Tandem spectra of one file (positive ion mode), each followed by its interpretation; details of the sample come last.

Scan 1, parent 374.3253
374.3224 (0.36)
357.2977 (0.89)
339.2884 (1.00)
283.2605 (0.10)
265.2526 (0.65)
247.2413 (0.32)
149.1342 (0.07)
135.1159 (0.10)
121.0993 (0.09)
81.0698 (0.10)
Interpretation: [M+NH4]+ of MG 18:1, C21H40O4. Observed at 3.0 min.

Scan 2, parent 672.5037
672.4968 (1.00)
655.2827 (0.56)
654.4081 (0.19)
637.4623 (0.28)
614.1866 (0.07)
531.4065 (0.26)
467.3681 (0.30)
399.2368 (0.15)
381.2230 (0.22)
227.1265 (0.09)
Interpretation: Unassigned. Observed at 3.6 min.

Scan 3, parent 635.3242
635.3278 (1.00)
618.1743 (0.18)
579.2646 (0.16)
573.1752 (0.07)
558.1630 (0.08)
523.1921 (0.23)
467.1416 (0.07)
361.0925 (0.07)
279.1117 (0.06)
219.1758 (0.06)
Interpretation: Not annotated. Observed at 3.7 min.

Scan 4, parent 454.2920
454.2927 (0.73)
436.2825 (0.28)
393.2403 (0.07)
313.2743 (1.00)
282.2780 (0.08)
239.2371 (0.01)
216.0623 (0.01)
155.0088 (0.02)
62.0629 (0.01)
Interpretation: lysophosphatidylethanolamine; LPE 16:0; C21H44NO7P; [M+H]+. Observed at 1.6 min.

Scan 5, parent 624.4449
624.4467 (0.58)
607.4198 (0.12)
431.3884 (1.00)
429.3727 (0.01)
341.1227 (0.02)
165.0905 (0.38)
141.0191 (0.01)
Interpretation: Likely formula C35H58O8 ([M+NH4]+, ion C35H62NO8+). Observed at 3.2 min.
Chance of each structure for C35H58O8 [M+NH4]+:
- Cc1c(C)c2c(c(C)c1OC1OC(C(=O)O)C(O)C(O)C1O)CCC(C)(CCCC(C)CCCC(C)CCCC(C)C)O2 (in silico), p=0.23
- none of these, p=0.77

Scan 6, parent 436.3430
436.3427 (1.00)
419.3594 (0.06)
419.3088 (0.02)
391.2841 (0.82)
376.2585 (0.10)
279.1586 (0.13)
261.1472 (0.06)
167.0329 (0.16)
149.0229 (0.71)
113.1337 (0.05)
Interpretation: Likely formula C26H42O4 ([M+NH4]+, ion C26H46NO4+). Class: Benzene and substituted derivatives. Observed at 3.6 min.

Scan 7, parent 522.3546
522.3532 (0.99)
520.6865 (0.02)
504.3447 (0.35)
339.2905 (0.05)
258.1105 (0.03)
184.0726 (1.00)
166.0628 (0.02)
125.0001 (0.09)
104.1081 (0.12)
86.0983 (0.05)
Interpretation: lysophosphatidylcholine; LPC 18:1; C26H52NO7P; [M+H]+. Observed at 1.8 min.

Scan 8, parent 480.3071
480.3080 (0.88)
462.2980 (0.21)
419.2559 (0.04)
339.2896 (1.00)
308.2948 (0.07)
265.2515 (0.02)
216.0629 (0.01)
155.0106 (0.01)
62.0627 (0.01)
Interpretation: Level 3: LPE 18:1 | C23H46NO7P | [M+H]+. Observed at 1.8 min.

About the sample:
Organism: Mus musculus
Genotype: control (shLacz adenovirus)
Treatment: 5% ethanol diet, 10 days
Method: positive mode
Material: liver tissue (pooled)
Project: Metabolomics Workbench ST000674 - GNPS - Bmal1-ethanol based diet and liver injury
